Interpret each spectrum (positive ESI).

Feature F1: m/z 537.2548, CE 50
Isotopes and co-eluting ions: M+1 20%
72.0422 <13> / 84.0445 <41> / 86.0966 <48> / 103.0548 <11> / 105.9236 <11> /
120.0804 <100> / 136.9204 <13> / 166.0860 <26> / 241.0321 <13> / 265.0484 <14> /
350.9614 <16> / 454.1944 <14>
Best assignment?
Likely formula C25H36N4O9 ([M+H]+, ion C25H37N4O9+). tR 4.9 min.
Candidates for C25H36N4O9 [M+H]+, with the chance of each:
0.13 CCC(C)C(N)C(=O)NC(CCC(=O)O)C(=O)NC(CCC(=O)O)C(=O)NC(Cc1ccccc1)C(=O)O
0.04 CCC(C)C(NC(=O)C(CCC(=O)O)NC(=O)C(CCC(=O)O)NC(=O)C(N)Cc1ccccc1)C(=O)O
0.83 other
Peak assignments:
84.0445 C4H6NO+
86.0966 C5H12N+
103.0548 C8H7+
120.0804 C8H10N+
166.0860 C9H12NO2+
241.0321 C8H7N3O6+•
265.0484 C16H9O4+
454.1944 C21H30N2O9+•

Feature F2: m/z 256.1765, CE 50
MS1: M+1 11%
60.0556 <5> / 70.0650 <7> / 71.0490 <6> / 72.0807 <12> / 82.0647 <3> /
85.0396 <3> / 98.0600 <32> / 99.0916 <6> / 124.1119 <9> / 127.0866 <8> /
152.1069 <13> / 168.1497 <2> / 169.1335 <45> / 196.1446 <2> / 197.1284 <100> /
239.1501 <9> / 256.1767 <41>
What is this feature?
Likely formula C11H21N5O2 ([M+H]+, ion C11H22N5O2+). Likely class: Carboxylic acids and derivatives. tR 4.9 min.
Candidates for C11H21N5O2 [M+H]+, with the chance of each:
0.20 CC(C)C1NC(=O)C(CCCNC(=N)N)NC1=O (in silico)
0.80 other
Peak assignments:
70.0650 C4H8N+
71.0490 C4H7O+
72.0807 C4H10N+
98.0600 C5H8NO+
99.0916 C5H11N2+
124.1119 C8H14N+
127.0866 C6H11N2O+
152.1069 C9H14NO+
169.1335 C9H17N2O+
197.1284 C10H17N2O2+
239.1501 C11H19N4O2+
256.1767 precursor

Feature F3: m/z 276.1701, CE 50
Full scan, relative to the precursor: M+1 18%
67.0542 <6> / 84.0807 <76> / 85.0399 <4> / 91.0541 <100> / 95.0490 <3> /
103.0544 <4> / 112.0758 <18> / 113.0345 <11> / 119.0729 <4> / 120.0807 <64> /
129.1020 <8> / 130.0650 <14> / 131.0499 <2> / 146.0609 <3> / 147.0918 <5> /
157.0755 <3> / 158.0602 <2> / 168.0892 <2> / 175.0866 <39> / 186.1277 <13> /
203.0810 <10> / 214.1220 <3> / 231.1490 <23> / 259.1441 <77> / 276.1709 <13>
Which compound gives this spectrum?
Likely formula C15H21N3O2 ([M+H]+, ion C15H22N3O2+). Likely class: Carboxylic acids and derivatives. tR 4.9 min.
Candidates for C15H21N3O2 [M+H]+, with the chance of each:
0.17 3-(4-aminobutyl)-6-benzylpiperazine-2,5-dione, NCCCCC1NC(=O)C(Cc2ccccc2)NC1=O
0.05 CC(C)(N)CC1NC(=O)C(Cc2ccccc2)NC1=O (in silico)
0.78 other
Peak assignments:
67.0542 C5H7+
84.0807 C5H10N+
85.0399 C3H5N2O+
91.0541 C7H7+
103.0544 C8H7+
112.0758 C6H10NO+
113.0345 C4H5N2O2+
120.0807 C8H10N+
129.1020 C6H13N2O+
130.0650 C9H8N+
147.0918 C9H11N2+
175.0866 C10H11N2O+
186.1277 C13H16N+
203.0810 C11H11N2O2+
231.1490 C14H19N2O+
259.1441 C15H19N2O2+
276.1709 precursor

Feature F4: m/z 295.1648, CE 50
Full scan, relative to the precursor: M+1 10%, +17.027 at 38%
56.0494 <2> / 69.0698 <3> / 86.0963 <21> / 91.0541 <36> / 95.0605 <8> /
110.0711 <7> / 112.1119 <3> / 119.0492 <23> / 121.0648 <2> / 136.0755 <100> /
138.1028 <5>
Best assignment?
Tentative: H-Tyr-Ile-OH (C15H22N2O4, [M+H]+), CCC(C)C(NC(=O)C(N)Cc1ccc(O)cc1)C(=O)O, or a close isomer. Alternative with the same formula: H-Tyr-Leu-OH (CC(C)CC(NC(=O)C(N)Cc1ccc(O)cc1)C(=O)O). Belongs to Organic acids and derivatives / Carboxylic acids and derivatives. tR 4.9 min.
Peak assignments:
86.0963 C5H12N+
91.0541 C7H7+
119.0492 C8H7O+
121.0648 C8H9O+
136.0755 C8H10NO+

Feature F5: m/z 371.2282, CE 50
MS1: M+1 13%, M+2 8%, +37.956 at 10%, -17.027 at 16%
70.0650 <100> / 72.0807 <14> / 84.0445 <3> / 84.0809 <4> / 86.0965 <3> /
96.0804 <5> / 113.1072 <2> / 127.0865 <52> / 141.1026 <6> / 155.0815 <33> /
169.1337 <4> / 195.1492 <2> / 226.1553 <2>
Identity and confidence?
Likely formula C17H30N4O5 ([M+H]+, ion C17H31N4O5+). Likely class: Polypeptides. tR 4.9 min.
Candidates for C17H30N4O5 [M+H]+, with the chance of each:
0.22 CC(C)C(NC(=O)C(NC(=O)C1CCCN1C(=O)CN)C(C)C)C(=O)O (in silico)
0.78 other
Peak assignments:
70.0650 C4H8N+
72.0807 C4H10N+
96.0804 C6H10N+
127.0865 C6H11N2O+
141.1026 C7H13N2O+
155.0815 C7H11N2O2+

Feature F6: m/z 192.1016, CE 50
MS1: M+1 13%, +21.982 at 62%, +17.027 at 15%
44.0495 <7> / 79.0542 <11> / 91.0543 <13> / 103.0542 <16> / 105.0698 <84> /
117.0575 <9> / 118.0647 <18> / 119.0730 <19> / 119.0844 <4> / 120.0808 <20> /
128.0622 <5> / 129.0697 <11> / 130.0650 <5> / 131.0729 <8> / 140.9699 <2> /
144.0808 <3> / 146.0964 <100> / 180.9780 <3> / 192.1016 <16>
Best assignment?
Composition C11H14NO2+; not identified further. tR 4.9 min.
Peak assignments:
44.0495 C2H6N+
79.0542 C6H7+
91.0543 C7H7+
103.0542 C8H7+
105.0698 C8H9+
118.0647 C8H8N+
119.0730 C8H9N+•
120.0808 C8H10N+
129.0697 C10H9+
130.0650 C9H8N+
146.0964 C10H12N+
192.1016 precursor

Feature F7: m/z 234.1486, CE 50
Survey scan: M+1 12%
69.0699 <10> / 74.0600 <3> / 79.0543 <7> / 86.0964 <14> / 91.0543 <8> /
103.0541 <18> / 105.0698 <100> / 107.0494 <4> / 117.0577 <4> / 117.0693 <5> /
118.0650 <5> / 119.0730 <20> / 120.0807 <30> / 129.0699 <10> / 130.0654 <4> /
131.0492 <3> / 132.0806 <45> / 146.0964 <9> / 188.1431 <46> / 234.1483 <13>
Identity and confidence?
Composition C14H20NO2+; not identified further. tR 4.9 min.
Peak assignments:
69.0699 C5H9+
79.0543 C6H7+
86.0964 C5H12N+
91.0543 C7H7+
103.0541 C8H7+
105.0698 C8H9+
107.0494 C7H7O+
117.0693 C9H9+
118.0650 C8H8N+
119.0730 C8H9N+•
120.0807 C8H10N+
129.0699 C10H9+
132.0806 C9H10N+
146.0964 C10H12N+
188.1431 C13H18N+
234.1483 precursor

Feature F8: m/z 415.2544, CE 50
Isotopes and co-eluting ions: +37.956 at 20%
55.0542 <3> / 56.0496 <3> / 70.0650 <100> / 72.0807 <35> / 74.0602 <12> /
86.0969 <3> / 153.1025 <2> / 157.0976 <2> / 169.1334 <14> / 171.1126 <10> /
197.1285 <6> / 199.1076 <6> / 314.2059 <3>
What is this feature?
Likely formula C19H34N4O6 ([M+H]+, ion C19H35N4O6+). Likely class: Polypeptides. tR 4.9 min.
Candidates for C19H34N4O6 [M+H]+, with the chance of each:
0.21 CC(C)C(NC(=O)C(NC(=O)C1CCCN1C(=O)C(N)C(C)O)C(C)C)C(=O)O (in silico)
0.79 other
Peak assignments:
70.0650 C4H8N+
72.0807 C4H10N+
74.0602 C3H8NO+
169.1334 C9H17N2O+
171.1126 C8H15N2O2+
197.1285 C10H17N2O2+
199.1076 C9H15N2O3+

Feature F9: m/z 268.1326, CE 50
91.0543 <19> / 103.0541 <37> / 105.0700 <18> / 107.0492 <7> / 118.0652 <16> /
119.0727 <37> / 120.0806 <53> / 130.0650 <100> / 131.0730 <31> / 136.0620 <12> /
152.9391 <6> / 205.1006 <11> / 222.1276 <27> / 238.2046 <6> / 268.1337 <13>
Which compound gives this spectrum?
Composition C17H18NO2+; not identified further. Likely class: Carboxylic acids and derivatives. tR 4.9 min.
Candidates, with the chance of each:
0.17 O=C(O)C(Cc1ccccc1)NCC(O)c1ccccc1 as [M+H-H2O]+ (in silico)
0.09 2-(1,3-dihydroisoindol-2-yl)-3-phenylpropanoic acid, O=C(O)C(Cc1ccccc1)N1Cc2ccccc2C1 as [M+H]+
0.74 other
Peak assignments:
91.0543 C7H7+
103.0541 C8H7+
105.0700 C8H9+
107.0492 C7H7O+
118.0652 C8H8N+
119.0727 C8H9N+•
120.0806 C8H10N+
130.0650 C9H8N+
131.0730 C9H9N+•
205.1006 C16H13+
222.1276 C16H16N+
268.1337 precursor

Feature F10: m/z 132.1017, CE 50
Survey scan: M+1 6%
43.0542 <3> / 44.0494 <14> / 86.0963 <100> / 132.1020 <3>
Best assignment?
Tentative: Leucine (C6H13NO2, [M+H]+), CC(C)CC(N)C(=O)O, or a close isomer. Could also be Norleucine (CCCCC(N)C(=O)O). tR 4.9 min.
Peak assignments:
43.0542 C3H7+
44.0494 C2H6N+
86.0963 C5H12N+
132.1020 precursor

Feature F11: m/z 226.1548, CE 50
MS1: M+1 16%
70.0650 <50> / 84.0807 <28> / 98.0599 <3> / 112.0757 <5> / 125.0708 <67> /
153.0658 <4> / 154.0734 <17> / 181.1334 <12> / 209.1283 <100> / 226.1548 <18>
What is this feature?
Likely formula C11H19N3O2 ([M+H]+, ion C11H20N3O2+). Likely class: Carboxylic acids and derivatives. tR 4.9 min.
Candidates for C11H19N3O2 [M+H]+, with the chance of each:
0.30 NCCCCC1NC(=O)C2CCCN2C1=O
0.70 other
Peak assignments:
70.0650 C4H8N+
84.0807 C5H10N+
112.0757 C6H10NO+
125.0708 C6H9N2O+
154.0734 C7H10N2O2+•
181.1334 C10H17N2O+
209.1283 C11H17N2O2+
226.1548 precursor

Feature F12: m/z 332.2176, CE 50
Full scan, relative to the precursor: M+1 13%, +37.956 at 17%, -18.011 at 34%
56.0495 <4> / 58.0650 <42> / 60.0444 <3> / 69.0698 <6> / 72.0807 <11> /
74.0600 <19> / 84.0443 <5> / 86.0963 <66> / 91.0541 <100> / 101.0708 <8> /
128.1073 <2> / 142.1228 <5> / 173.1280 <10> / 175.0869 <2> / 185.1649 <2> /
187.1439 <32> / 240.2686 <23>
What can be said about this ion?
Likely formula C15H29N3O5 ([M+H]+, ion C15H30N3O5+). tR 4.9 min.
Candidates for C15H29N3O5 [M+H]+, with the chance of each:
0.50 Ile-Thr-Val, CCC(C)C(N)C(=O)NC(C(=O)NC(C(=O)O)C(C)C)C(C)O
0.08 Leu-Thr-Val, CC(C)CC(N)C(=O)NC(C(=O)NC(C(=O)O)C(C)C)C(C)O
0.42 other
Peak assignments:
56.0495 C3H6N+
58.0650 C3H8N+
69.0698 C5H9+
72.0807 C4H10N+
74.0600 C3H8NO+
84.0443 C4H6NO+
86.0963 C5H12N+
91.0541 C7H7+
101.0708 C4H9N2O+
142.1228 C8H16NO+
173.1280 C8H17N2O2+
187.1439 C9H19N2O2+

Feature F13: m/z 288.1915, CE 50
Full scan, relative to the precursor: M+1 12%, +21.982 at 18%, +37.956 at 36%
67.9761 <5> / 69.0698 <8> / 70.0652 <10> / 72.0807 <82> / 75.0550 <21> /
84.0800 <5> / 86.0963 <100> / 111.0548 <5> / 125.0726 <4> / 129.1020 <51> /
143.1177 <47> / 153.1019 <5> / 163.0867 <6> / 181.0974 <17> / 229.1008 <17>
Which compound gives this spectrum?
Likely formula C13H25N3O4 ([M+H]+, ion C13H26N3O4+). tR 4.9 min.
Candidates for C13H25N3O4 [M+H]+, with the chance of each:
0.08 Gly-Val-Ile, CCC(C)C(NC(=O)C(NC(=O)CN)C(C)C)C(=O)O
0.04 Gly-Ile-Val, CCC(C)C(NC(=O)CN)C(=O)NC(C(=O)O)C(C)C
0.88 other
Peak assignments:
69.0698 C5H9+
70.0652 C4H8N+
72.0807 C4H10N+
75.0550 C2H7N2O+
84.0800 C5H10N+
86.0963 C5H12N+
111.0548 C5H7N2O+
129.1020 C6H13N2O+
143.1177 C7H15N2O+
153.1019 C8H13N2O+

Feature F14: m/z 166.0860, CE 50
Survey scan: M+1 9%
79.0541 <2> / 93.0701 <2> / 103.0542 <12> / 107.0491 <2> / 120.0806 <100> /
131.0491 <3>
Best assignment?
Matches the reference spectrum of Phenylalanine. Formula C9H11NO2, ion [M+H]+, structure NC(Cc1ccccc1)C(=O)O. tR 4.9 min.
Peak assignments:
79.0541 C6H7+
93.0701 C7H9+
103.0542 C8H7+
107.0491 C7H7O+
120.0806 C8H10N+
131.0491 C9H7O+

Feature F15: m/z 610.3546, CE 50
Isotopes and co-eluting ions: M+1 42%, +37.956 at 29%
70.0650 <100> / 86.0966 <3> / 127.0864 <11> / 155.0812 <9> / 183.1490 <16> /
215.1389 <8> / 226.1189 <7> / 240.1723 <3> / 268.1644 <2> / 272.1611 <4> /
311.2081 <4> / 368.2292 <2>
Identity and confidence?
Composition C28H48N7O8+; not identified further. Likely class: Polypeptides. tR 4.9 min.
Peak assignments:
70.0650 C4H8N+
127.0864 C6H11N2O+
155.0812 C7H11N2O2+
183.1490 C10H19N2O+
215.1389 C10H19N2O3+
226.1189 C10H16N3O3+

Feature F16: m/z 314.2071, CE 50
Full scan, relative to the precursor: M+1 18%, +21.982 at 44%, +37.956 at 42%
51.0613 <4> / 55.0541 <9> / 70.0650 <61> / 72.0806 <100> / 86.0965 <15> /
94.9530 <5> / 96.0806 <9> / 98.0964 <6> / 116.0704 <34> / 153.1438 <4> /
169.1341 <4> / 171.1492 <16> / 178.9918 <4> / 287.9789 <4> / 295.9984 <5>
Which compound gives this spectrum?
Likely formula C15H27N3O4 ([M+H]+, ion C15H28N3O4+). tR 4.9 min.
Candidates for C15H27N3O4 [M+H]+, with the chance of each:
0.45 Val-Val-Pro, CC(C)C(N)C(=O)NC(C(=O)N1CCCC1C(=O)O)C(C)C
0.55 other
Peak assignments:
55.0541 C4H7+
70.0650 C4H8N+
72.0806 C4H10N+
86.0965 C5H12N+
96.0806 C6H10N+
98.0964 C6H12N+
116.0704 C5H10NO2+
169.1341 C9H17N2O+
171.1492 C9H19N2O+

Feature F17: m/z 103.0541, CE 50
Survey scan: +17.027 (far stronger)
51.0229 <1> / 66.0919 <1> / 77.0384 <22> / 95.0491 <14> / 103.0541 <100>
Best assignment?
Composition C8H7+; not identified further. May be an in-source fragment. tR 4.9 min.
Peak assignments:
51.0229 C4H3+
77.0384 C6H5+
103.0541 precursor

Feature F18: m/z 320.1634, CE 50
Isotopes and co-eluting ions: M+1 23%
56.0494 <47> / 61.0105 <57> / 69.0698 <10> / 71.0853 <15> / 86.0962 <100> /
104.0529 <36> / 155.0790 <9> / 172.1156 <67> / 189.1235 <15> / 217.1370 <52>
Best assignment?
Likely formula C13H25N3O4S ([M+H]+, ion C13H26N3O4S+). tR 4.9 min.
Candidates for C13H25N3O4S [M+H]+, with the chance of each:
0.35 Met-Ile-Gly, CCC(C)C(NC(=O)C(N)CCSC)C(=O)NCC(=O)O
0.08 Met-Leu-Gly, CSCCC(N)C(=O)NC(CC(C)C)C(=O)NCC(=O)O
0.57 other
Peak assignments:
56.0494 C3H6N+
61.0105 C2H5S+
69.0698 C5H9+
71.0853 C5H11+
86.0962 C5H12N+
104.0529 C4H10NS+
172.1156 C9H18NS+
189.1235 C8H17N2O3+
217.1370 C10H21N2OS+

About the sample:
Instrument: Thermo Orbitrap Exploris 240
Sample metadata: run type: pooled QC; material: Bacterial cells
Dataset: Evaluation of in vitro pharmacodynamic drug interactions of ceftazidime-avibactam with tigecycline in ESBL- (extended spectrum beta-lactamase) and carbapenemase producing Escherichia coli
